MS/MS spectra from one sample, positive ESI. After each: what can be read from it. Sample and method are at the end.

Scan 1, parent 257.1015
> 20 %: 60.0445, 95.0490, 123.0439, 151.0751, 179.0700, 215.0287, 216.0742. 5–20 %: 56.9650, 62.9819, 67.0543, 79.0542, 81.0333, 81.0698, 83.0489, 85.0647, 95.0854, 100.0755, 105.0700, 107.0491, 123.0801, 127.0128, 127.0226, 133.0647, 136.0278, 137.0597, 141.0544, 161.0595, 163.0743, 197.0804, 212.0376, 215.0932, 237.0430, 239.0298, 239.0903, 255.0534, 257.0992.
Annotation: The ion is C12H17O6+. Retention 1.7 min.
Peaks:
  257.0992 = precursor
  239.0903 = C12H15O5+ (H2O lost)
  197.0804 = C10H13O4+ (C2H4O2 lost)
  179.0700 = C10H11O3+ (C2H6O3 lost)
  163.0743 = C10H11O2+ (C2H6O4 lost)
  161.0595 = C10H9O2+ (C2H8O4 lost)
  151.0751 = C9H11O2+ (C3H6O4 lost)
  141.0544 = C7H9O3+ (C5H8O3 lost)
  137.0597 = C8H9O2+ (C4H8O4 lost)
  133.0647 = C9H9O+ (C3H8O5 lost)
  127.0226 = C2H7O6+ (C10H10 lost)
  123.0801 = C8H11O+ (C4H6O5 lost)
  123.0439 = C7H7O2+ (C5H10O4 lost)
  107.0491 = C7H7O+ (C5H10O5 lost)
  105.0700 = C8H9+ (C4H8O6 lost)
  95.0854 = C7H11+ (C5H6O6 lost)
  95.0490 = C6H7O+ (C6H10O5 lost)
  85.0647 = C5H9O+ (C7H8O5 lost)
  83.0489 = C5H7O+ (C7H10O5 lost)
  81.0698 = C6H9+ (C6H8O6 lost)
  81.0333 = C5H5O+ (C7H12O5 lost)
  79.0542 = C6H7+ (C6H10O6 lost)
  67.0543 = C5H7+ (C7H10O6 lost)

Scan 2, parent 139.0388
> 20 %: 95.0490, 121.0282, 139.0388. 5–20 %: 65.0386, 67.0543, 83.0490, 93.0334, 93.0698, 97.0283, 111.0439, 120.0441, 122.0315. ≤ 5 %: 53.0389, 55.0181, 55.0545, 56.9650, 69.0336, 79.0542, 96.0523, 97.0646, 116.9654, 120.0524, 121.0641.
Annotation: The ion is C7H7O3+. Retention 1.7 min.
Peaks:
  139.0388 = precursor
  121.0282 = C7H5O2+ (H2O lost)
  111.0439 = C6H7O2+ (CO lost)
  97.0283 = C5H5O2+ (C2H2O lost)
  95.0490 = C6H7O+ (CO2 lost)
  93.0334 = C6H5O+ (CH2O2 lost)
  83.0490 = C5H7O+ (C2O2 lost)
  67.0543 = C5H7+ (C2O3 lost)
  65.0386 = C5H5+ (C2H2O3 lost)

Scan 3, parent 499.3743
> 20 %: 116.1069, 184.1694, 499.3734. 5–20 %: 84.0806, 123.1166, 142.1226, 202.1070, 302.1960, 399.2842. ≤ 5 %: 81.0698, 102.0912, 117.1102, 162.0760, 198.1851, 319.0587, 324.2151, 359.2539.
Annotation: C27H51N2O6+; most likely C27H50N2O6 as [M+H]+. No structure assigned. Retention 1.7 min.
Peaks:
  499.3734 = precursor
  399.2842 = C21H39N2O5+ (C6H12O lost)
  302.1960 = C15H28NO5+ (C12H23NO lost)
  202.1070 = C9H16NO4+
  198.1851 = C12H24NO+
  184.1694 = C11H22NO+
  142.1226 = C8H16NO+
  123.1166 = C9H15+
  116.1069 = C6H14NO+
  84.0806 = C5H10N+

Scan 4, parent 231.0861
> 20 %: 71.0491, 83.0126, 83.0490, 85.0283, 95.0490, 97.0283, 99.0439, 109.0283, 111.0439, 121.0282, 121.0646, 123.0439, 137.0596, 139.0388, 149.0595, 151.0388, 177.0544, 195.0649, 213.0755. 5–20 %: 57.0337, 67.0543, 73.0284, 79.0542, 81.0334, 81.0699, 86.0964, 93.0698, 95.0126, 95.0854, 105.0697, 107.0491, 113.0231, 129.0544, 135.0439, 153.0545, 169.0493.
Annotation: Formula C10H14O6 ([M+H]+), rings plus double bonds: 4. No structure assigned. Retention 1.7 min.
Peaks:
  213.0755 = C10H13O5+ (H2O lost)
  195.0649 = C10H11O4+ (2 H2O lost)
  177.0544 = C10H9O3+ (3 H2O lost)
  169.0493 = C8H9O4+ (C2H6O2 lost)
  153.0545 = C8H9O3+ (C2H6O3 lost)
  151.0388 = C8H7O3+ (C2H8O3 lost)
  149.0595 = C9H9O2+ (CH6O4 lost)
  139.0388 = C7H7O3+ (C3H8O3 lost)
  137.0596 = C8H9O2+ (C2H6O4 lost)
  135.0439 = C8H7O2+ (C2H8O4 lost)
  129.0544 = C6H9O3+ (C4H6O3 lost)
  123.0439 = C7H7O2+ (C3H8O4 lost)
  121.0646 = C8H9O+ (C2H6O5 lost)
  121.0282 = C7H5O2+ (C3H10O4 lost)
  113.0231 = C5H5O3+ (C5H10O3 lost)
  111.0439 = C6H7O2+ (C4H8O4 lost)
  109.0283 = C6H5O2+ (C4H10O4 lost)
  107.0491 = C7H7O+ (C3H8O5 lost)
  105.0697 = C8H9+ (C2H6O6 lost)
  99.0439 = C5H7O2+ (C5H8O4 lost)
  97.0283 = C5H5O2+ (C5H10O4 lost)
  95.0854 = C7H11+ (C3H4O6 lost)
  95.0490 = C6H7O+ (C4H8O5 lost)
  95.0126 = C5H3O2+ (C5H12O4 lost)
  93.0698 = C7H9+ (C3H6O6 lost)
  85.0283 = C4H5O2+ (C6H10O4 lost)
  83.0490 = C5H7O+ (C5H8O5 lost)
  83.0126 = C4H3O2+ (C6H12O4 lost)
  81.0699 = C6H9+ (C4H6O6 lost)
  81.0334 = C5H5O+ (C5H10O5 lost)
  79.0542 = C6H7+ (C4H8O6 lost)
  73.0284 = C3H5O2+ (C7H10O4 lost)
  71.0491 = C4H7O+ (C6H8O5 lost)
  67.0543 = C5H7+ (C5H8O6 lost)
  57.0337 = C3H5O+ (C7H10O5 lost)

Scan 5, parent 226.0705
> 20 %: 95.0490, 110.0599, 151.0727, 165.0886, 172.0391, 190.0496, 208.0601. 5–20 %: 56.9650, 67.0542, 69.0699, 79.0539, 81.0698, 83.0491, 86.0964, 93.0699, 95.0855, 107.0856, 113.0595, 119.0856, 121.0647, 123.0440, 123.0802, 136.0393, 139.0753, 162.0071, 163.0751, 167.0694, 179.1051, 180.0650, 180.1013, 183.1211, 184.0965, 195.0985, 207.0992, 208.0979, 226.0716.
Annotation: C10H12NO5+; most likely C10H11NO5 as [M+H]+. No structure assigned. Retention 1.8 min.
Peaks:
  226.0716 = precursor
  208.0601 = C10H10NO4+ (H2O lost)
  190.0496 = C10H8NO3+ (2 H2O lost)
  180.0650 = C9H10NO3+ (CH2O2 lost)
  172.0391 = C10H6NO2+ (3 H2O lost)
  167.0694 = C9H11O3+ (CHNO2 lost)
  139.0753 = C8H11O2+ (C2HNO3 lost)
  136.0393 = C7H6NO2+ (C3H6O3 lost)
  123.0802 = C8H11O+ (C2HNO4 lost)
  123.0440 = C7H7O2+ (C3H5NO3 lost)
  121.0647 = C8H9O+ (C2H3NO4 lost)
  119.0856 = C9H11+ (CHNO5 lost)
  113.0595 = C6H9O2+ (C4H3NO3 lost)
  110.0599 = C6H8NO+ (C4H4O4 lost)
  107.0856 = C8H11+ (C2HNO5 lost)
  95.0855 = C7H11+ (C3HNO5 lost)
  95.0490 = C6H7O+ (C4H5NO4 lost)
  93.0699 = C7H9+ (C3H3NO5 lost)
  83.0491 = C5H7O+ (C5H5NO4 lost)
  81.0698 = C6H9+ (C4H3NO5 lost)
  79.0539 = C6H7+ (C4H5NO5 lost)
  69.0699 = C5H9+ (C5H3NO5 lost)
  67.0542 = C5H7+ (C5H5NO5 lost)
Chance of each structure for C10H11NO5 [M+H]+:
  O=C(O)CC(O)C(=O)Nc1ccccc1O (in silico) (7%)
  O=C(CC(O)C(=O)O)Nc1ccccc1O (in silico) (3%)
  not listed (90%)

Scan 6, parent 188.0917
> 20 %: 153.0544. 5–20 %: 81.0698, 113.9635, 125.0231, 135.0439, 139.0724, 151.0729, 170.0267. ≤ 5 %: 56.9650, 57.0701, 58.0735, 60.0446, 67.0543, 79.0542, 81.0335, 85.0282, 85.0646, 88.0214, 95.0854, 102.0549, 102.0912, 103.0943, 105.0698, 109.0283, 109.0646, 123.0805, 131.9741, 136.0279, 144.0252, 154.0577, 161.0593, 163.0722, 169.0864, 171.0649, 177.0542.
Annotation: C8H14NO4+; most likely C8H10O4 as [M+NH4]+. No structure assigned. Class: Furans. Retention 1.8 min.
Peaks:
  171.0649 = C8H11O4+ (NH3 lost)
  153.0544 = C8H9O3+ (H2O + NH3 lost)
  135.0439 = C8H7O2+ (2 H2O + NH3 lost)
  125.0231 = C6H5O3+ (C2H9NO lost)
  81.0698 = C6H9+ (C2H5NO4 lost)
  57.0701 = C4H9+ (C4H5NO4 lost)

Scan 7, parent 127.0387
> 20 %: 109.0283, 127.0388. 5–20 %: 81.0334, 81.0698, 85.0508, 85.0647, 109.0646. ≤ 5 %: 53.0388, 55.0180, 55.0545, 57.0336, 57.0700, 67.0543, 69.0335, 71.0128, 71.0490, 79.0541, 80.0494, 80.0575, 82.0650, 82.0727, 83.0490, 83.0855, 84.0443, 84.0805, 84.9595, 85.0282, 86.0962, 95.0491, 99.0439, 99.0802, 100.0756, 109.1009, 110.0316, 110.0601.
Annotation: The ion is C6H7O3+. Retention 1.8 min.
Peaks:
  127.0388 = precursor
  109.0283 = C6H5O2+ (H2O lost)
  99.0439 = C5H7O2+ (CO lost)
  85.0282 = C4H5O2+ (C2H2O lost)
  83.0490 = C5H7O+ (CO2 lost)
  81.0334 = C5H5O+ (CH2O2 lost)
  71.0490 = C4H7O+ (C2O2 lost)
  71.0128 = C3H3O2+ (C3H4O lost)
  55.0545 = C4H7+ (C2O3 lost)
  53.0388 = C4H5+ (C2H2O3 lost)

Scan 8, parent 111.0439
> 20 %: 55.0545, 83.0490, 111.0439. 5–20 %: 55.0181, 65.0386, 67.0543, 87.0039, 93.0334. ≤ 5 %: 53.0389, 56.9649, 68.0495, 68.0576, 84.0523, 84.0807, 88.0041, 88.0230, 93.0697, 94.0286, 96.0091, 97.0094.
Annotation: The ion is C6H7O2+. Possibly an in-source product of scan 4. Retention 1.8 min.
Peaks:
  111.0439 = precursor
  93.0334 = C6H5O+ (H2O lost)
  83.0490 = C5H7O+ (CO lost)
  67.0543 = C5H7+ (CO2 lost)
  65.0386 = C5H5+ (CH2O2 lost)
  55.0545 = C4H7+ (C2O2 lost)
  55.0181 = C3H3O+ (C3H4O lost)

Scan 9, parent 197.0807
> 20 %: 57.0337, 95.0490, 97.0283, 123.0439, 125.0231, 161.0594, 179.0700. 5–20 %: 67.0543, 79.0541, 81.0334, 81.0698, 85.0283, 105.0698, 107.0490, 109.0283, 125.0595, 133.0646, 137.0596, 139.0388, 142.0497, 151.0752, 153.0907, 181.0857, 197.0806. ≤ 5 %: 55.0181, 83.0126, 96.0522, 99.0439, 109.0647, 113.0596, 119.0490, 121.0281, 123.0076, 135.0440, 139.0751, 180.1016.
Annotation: The ion is C10H13O4+. Retention 1.8 min.
Peaks:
  197.0806 = precursor
  179.0700 = C10H11O3+ (H2O lost)
  161.0594 = C10H9O2+ (2 H2O lost)
  153.0907 = C9H13O2+ (CO2 lost)
  151.0752 = C9H11O2+ (CH2O2 lost)
  139.0388 = C7H7O3+ (C3H6O lost)
  137.0596 = C8H9O2+ (C2H4O2 lost)
  133.0646 = C9H9O+ (CH2O2 + H2O lost)
  125.0595 = C7H9O2+ (C3H4O2 lost)
  125.0231 = C6H5O3+ (C4H8O lost)
  123.0439 = C7H7O2+ (C3H6O2 lost)
  119.0490 = C8H7O+ (C2H6O3 lost)
  113.0596 = C6H9O2+ (C4H4O2 lost)
  109.0647 = C7H9O+ (C3H4O3 lost)
  109.0283 = C6H5O2+ (C4H8O2 lost)
  107.0490 = C7H7O+ (C3H6O3 lost)
  105.0698 = C8H9+ (C2H4O4 lost)
  97.0283 = C5H5O2+ (C5H8O2 lost)
  95.0490 = C6H7O+ (C4H6O3 lost)
  85.0283 = C4H5O2+ (C6H8O2 lost)
  81.0698 = C6H9+ (C4H4O4 lost)
  81.0334 = C5H5O+ (C5H8O3 lost)
  79.0541 = C6H7+ (C4H6O4 lost)
  67.0543 = C5H7+ (C5H6O4 lost)
  57.0337 = C3H5O+ (C7H8O3 lost)

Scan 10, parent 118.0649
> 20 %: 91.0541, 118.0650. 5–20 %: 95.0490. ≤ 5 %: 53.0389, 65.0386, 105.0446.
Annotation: The ion is C8H8N+. Retention 1.8 min.
Peaks:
  118.0650 = precursor
  91.0541 = C7H7+ (HCN lost)
  65.0386 = C5H5+ (C3H3N lost)

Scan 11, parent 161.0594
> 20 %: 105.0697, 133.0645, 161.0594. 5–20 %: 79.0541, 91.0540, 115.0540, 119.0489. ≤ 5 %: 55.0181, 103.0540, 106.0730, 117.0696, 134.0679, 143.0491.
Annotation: The ion is C10H9O2+. Retention 1.9 min.
Peaks:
  161.0594 = precursor
  133.0645 = C9H9O+ (CO lost)
  119.0489 = C8H7O+ (C2H2O lost)
  117.0696 = C9H9+ (CO2 lost)
  115.0540 = C9H7+ (CH2O2 lost)
  105.0697 = C8H9+ (C2O2 lost)
  103.0540 = C8H7+ (C2H2O2 lost)
  91.0540 = C7H7+ (C3H2O2 lost)
  79.0541 = C6H7+ (C4H2O2 lost)
  55.0181 = C3H3O+ (C7H6O lost)

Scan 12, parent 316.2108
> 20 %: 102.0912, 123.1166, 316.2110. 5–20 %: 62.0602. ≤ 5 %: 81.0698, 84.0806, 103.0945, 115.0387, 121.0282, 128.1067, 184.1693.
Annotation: C16H30NO5+; most likely C16H29NO5 as [M+H]+. No structure assigned. Class: Fatty Acyls. Retention 1.9 min.
Peaks:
  316.2110 = precursor
  123.1166 = C9H15+ (C7H15NO5 lost)
  102.0912 = C5H12NO+
  81.0698 = C6H9+
  62.0602 = C2H8NO+
Chance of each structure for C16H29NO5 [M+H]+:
  COC(=O)CCC(=O)OCCN1C(C)(C)CC(O)CC1(C)C (11%)
  CC1(C)CC(OC(=O)CCCC(=O)O)CC(C)(C)N1CCO (in silico) (3%)
  COC(=O)CCC(=O)OC1CC(C)(C)N(CCO)C(C)(C)C1 (in silico) (3%)
  not listed (83%)

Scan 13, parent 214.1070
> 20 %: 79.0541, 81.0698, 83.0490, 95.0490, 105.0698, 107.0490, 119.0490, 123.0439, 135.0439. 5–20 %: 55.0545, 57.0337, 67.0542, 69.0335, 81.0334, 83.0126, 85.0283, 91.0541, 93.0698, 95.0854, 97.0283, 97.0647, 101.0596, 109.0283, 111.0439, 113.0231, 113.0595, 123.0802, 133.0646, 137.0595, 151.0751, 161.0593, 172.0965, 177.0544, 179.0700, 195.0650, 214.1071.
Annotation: The ion is C10H16NO4+. Retention 1.9 min.
Peaks:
  214.1071 = precursor
  179.0700 = C10H11O3+ (H2O + NH3 lost)
  172.0965 = C8H14NO3+ (C2H2O lost)
  161.0593 = C10H9O2+ (2 H2O + NH3 lost)
  151.0751 = C9H11O2+ (CH5NO2 lost)
  137.0595 = C8H9O2+ (C2H7NO2 lost)
  135.0439 = C8H7O2+ (C2H9NO2 lost)
  133.0646 = C9H9O+ (CH7NO3 lost)
  123.0802 = C8H11O+ (C2H5NO3 lost)
  123.0439 = C7H7O2+ (C3H9NO2 lost)
  119.0490 = C8H7O+ (C2H9NO3 lost)
  113.0595 = C6H9O2+ (C4H7NO2 lost)
  113.0231 = C5H5O3+ (C5H11NO lost)
  111.0439 = C6H7O2+ (C4H9NO2 lost)
  109.0283 = C6H5O2+ (C4H11NO2 lost)
  107.0490 = C7H7O+ (C3H9NO3 lost)
  105.0698 = C8H9+ (C2H7NO4 lost)
  101.0596 = C5H9O2+ (C5H7NO2 lost)
  97.0647 = C6H9O+ (C4H7NO3 lost)
  97.0283 = C5H5O2+ (C5H11NO2 lost)
  95.0854 = C7H11+ (C3H5NO4 lost)
  95.0490 = C6H7O+ (C4H9NO3 lost)
  93.0698 = C7H9+ (C3H7NO4 lost)
  91.0541 = C7H7+ (C3H9NO4 lost)
  85.0283 = C4H5O2+ (C6H11NO2 lost)
  83.0490 = C5H7O+ (C5H9NO3 lost)
  83.0126 = C4H3O2+ (C6H13NO2 lost)
  81.0698 = C6H9+ (C4H7NO4 lost)
  81.0334 = C5H5O+ (C5H11NO3 lost)
  79.0541 = C6H7+ (C4H9NO4 lost)
  69.0335 = C4H5O+ (C6H11NO3 lost)
  67.0542 = C5H7+ (C5H9NO4 lost)
  57.0337 = C3H5O+ (C7H11NO3 lost)
  55.0545 = C4H7+ (C6H9NO4 lost)

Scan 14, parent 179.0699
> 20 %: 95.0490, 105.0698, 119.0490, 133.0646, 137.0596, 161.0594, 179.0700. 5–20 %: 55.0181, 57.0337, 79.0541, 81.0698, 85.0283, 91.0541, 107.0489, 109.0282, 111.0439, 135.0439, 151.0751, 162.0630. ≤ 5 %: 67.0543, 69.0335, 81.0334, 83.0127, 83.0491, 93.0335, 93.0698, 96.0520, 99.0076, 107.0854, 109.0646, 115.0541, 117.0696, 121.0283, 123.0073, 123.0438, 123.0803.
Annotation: The ion is C10H11O3+. Retention 1.9 min.
Peaks:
  179.0700 = precursor
  161.0594 = C10H9O2+ (H2O lost)
  151.0751 = C9H11O2+ (CO lost)
  137.0596 = C8H9O2+ (C2H2O lost)
  135.0439 = C8H7O2+ (C2H4O lost)
  133.0646 = C9H9O+ (CH2O2 lost)
  119.0490 = C8H7O+ (C2H4O2 lost)
  117.0696 = C9H9+ (CH2O3 lost)
  111.0439 = C6H7O2+ (C4H4O lost)
  109.0646 = C7H9O+ (C3H2O2 lost)
  109.0282 = C6H5O2+ (C4H6O lost)
  107.0489 = C7H7O+ (C3H4O2 lost)
  105.0698 = C8H9+ (C2H2O3 lost)
  95.0490 = C6H7O+ (C4H4O2 lost)
  91.0541 = C7H7+ (C3H4O3 lost)
  85.0283 = C4H5O2+ (C6H6O lost)
  81.0698 = C6H9+ (C4H2O3 lost)
  79.0541 = C6H7+ (C4H4O3 lost)
  57.0337 = C3H5O+ (C7H6O2 lost)
  55.0181 = C3H3O+ (C7H8O2 lost)

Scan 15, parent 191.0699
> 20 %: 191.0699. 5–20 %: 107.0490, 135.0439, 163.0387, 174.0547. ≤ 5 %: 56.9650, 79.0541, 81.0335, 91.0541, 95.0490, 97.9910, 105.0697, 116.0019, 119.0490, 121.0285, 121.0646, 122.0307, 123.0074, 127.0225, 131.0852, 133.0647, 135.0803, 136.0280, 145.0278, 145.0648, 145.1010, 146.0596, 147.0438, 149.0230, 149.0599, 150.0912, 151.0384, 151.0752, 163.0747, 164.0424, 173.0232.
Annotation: The ion is C11H11O3+. Retention 2.0 min.
Peaks:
  191.0699 = precursor
  163.0747 = C10H11O2+ (CO lost)
  163.0387 = C9H7O3+ (C2H4 lost)
  151.0384 = C8H7O3+ (C3H4 lost)
  149.0599 = C9H9O2+ (C2H2O lost)
  149.0230 = C8H5O3+ (C3H6 lost)
  147.0438 = C9H7O2+ (C2H4O lost)
  145.0648 = C10H9O+ (CH2O2 lost)
  145.0278 = C9H5O2+ (C2H6O lost)
  135.0803 = C9H11O+ (C2O2 lost)
  135.0439 = C8H7O2+ (C3H4O lost)
  133.0647 = C9H9O+ (C2H2O2 lost)
  121.0646 = C8H9O+ (C3H2O2 lost)
  121.0285 = C7H5O2+ (C4H6O lost)
  119.0490 = C8H7O+ (C3H4O2 lost)
  107.0490 = C7H7O+ (C4H4O2 lost)
  105.0697 = C8H9+ (C3H2O3 lost)
  95.0490 = C6H7O+ (C5H4O2 lost)
  91.0541 = C7H7+ (C4H4O3 lost)
  81.0335 = C5H5O+ (C6H6O2 lost)
  79.0541 = C6H7+ (C5H4O3 lost)

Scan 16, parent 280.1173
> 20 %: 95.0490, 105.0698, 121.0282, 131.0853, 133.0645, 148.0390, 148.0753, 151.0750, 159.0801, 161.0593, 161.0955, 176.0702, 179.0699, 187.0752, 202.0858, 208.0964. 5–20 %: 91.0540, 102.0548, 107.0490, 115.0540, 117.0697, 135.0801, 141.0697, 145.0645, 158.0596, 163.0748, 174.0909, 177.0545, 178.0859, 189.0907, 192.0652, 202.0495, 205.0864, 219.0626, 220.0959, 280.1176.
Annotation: The ion is C14H18NO5+. Retention 2.0 min.
Peaks:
  280.1176 = precursor
  220.0959 = C12H14NO3+ (C2H4O2 lost)
  208.0964 = C11H14NO3+ (C3H4O2 lost)
  205.0864 = C12H13O3+ (C2H5NO2 lost)
  202.0858 = C12H12NO2+ (C2H6O3 lost)
  202.0495 = C11H8NO3+ (C3H10O2 lost)
  192.0652 = C10H10NO3+ (C4H8O2 lost)
  189.0907 = C12H13O2+ (C2H5NO3 lost)
  187.0752 = C12H11O2+ (C2H7NO3 lost)
  179.0699 = C10H11O3+ (C4H7NO2 lost)
  178.0859 = C10H12NO2+ (C4H6O3 lost)
  177.0545 = C10H9O3+ (C4H9NO2 lost)
  176.0702 = C10H10NO2+ (C4H8O3 lost)
  174.0909 = C11H12NO+ (C3H6O4 lost)
  163.0748 = C10H11O2+ (C4H7NO3 lost)
  161.0955 = C11H13O+ (C3H5NO4 lost)
  161.0593 = C10H9O2+ (C4H9NO3 lost)
  159.0801 = C11H11O+ (C3H7NO4 lost)
  158.0596 = C10H8NO+ (C4H10O4 lost)
  151.0750 = C9H11O2+ (C5H7NO3 lost)
  148.0753 = C9H10NO+ (C5H8O4 lost)
  148.0390 = C8H6NO2+ (C6H12O3 lost)
  145.0645 = C10H9O+ (C4H9NO4 lost)
  141.0697 = C11H9+ (C3H9NO5 lost)
  135.0801 = C9H11O+ (C5H7NO4 lost)
  133.0645 = C9H9O+ (C5H9NO4 lost)
  131.0853 = C10H11+ (C4H7NO5 lost)
  121.0282 = C7H5O2+ (C7H13NO3 lost)
  117.0697 = C9H9+ (C5H9NO5 lost)
  115.0540 = C9H7+ (C5H11NO5 lost)
  107.0490 = C7H7O+ (C7H11NO4 lost)
  105.0698 = C8H9+ (C6H9NO5 lost)
  102.0548 = C4H8NO2+ (C10H10O3 lost)
  95.0490 = C6H7O+ (C8H11NO4 lost)
  91.0540 = C7H7+ (C7H11NO5 lost)
Chance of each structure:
  C=C1C(O)C2(C(=O)N1OC)C(=CCC)C=CC(=O)C2O as [M+H]+ (32%)
  CCC=C1C=CC(=O)C(O)C12C(=O)N(OC)C1(C)OC21 as [M+H]+ (8%)
  CC=CC1C=CC(=O)C(O)C12C(=O)N(OC)C(C)(O)C2O as [M+H-H2O]+ (4%)
  not listed (56%)

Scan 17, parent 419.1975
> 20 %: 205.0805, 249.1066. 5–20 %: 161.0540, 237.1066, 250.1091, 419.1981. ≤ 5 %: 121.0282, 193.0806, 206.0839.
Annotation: Unknown. Retention 2.0 min.

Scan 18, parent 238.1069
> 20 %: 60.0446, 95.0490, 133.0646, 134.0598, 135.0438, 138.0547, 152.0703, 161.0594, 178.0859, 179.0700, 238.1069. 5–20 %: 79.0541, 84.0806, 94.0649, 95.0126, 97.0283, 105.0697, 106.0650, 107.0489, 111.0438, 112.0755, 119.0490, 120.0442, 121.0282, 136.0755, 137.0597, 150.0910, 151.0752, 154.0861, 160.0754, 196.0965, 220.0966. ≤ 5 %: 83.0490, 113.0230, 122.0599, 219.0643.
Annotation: The ion is C12H16NO4+. Retention 2.0 min.
Peaks:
  238.1069 = precursor
  220.0966 = C12H14NO3+ (H2O lost)
  196.0965 = C10H14NO3+ (C2H2O lost)
  179.0700 = C10H11O3+ (C2H5NO lost)
  178.0859 = C10H12NO2+ (C2H4O2 lost)
  161.0594 = C10H9O2+ (C2H7NO2 lost)
  160.0754 = C10H10NO+ (C2H6O3 lost)
  154.0861 = C8H12NO2+ (C4H4O2 lost)
  152.0703 = C8H10NO2+ (C4H6O2 lost)
  151.0752 = C9H11O2+ (C3H5NO2 lost)
  150.0910 = C9H12NO+ (C3H4O3 lost)
  138.0547 = C7H8NO2+ (C5H8O2 lost)
  137.0597 = C8H9O2+ (C4H7NO2 lost)
  136.0755 = C8H10NO+ (C4H6O3 lost)
  135.0438 = C8H7O2+ (C4H9NO2 lost)
  134.0598 = C8H8NO+ (C4H8O3 lost)
  133.0646 = C9H9O+ (C3H7NO3 lost)
  122.0599 = C7H8NO+ (C5H8O3 lost)
  121.0282 = C7H5O2+ (C5H11NO2 lost)
  120.0442 = C7H6NO+ (C5H10O3 lost)
  119.0490 = C8H7O+ (C4H9NO3 lost)
  113.0230 = C5H5O3+ (C7H11NO lost)
  112.0755 = C6H10NO+ (C6H6O3 lost)
  111.0438 = C6H7O2+ (C6H9NO2 lost)
  107.0489 = C7H7O+ (C5H9NO3 lost)
  106.0650 = C7H8N+ (C5H8O4 lost)
  105.0697 = C8H9+ (C4H7NO4 lost)
  97.0283 = C5H5O2+ (C7H11NO2 lost)
  95.0490 = C6H7O+ (C6H9NO3 lost)
  95.0126 = C5H3O2+ (C7H13NO2 lost)
  94.0649 = C6H8N+ (C6H8O4 lost)
  84.0806 = C5H10N+ (C7H6O4 lost)
  83.0490 = C5H7O+ (C7H9NO3 lost)
  79.0541 = C6H7+ (C6H9NO4 lost)
  60.0446 = C2H6NO+ (C10H10O3 lost)

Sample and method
Species: Alternaria
Mass spectrometer: Q Exactive
Study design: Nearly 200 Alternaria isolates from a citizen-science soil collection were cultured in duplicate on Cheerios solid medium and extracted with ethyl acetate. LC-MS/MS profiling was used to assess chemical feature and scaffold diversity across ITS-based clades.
Time: 3 weeks
Extract: ethyl acetate
Method: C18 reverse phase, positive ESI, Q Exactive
Material: fungal culture extract
Study: Chemical and Genetic Fungal Diversity
Tags: LCMS, ALTERNARIA
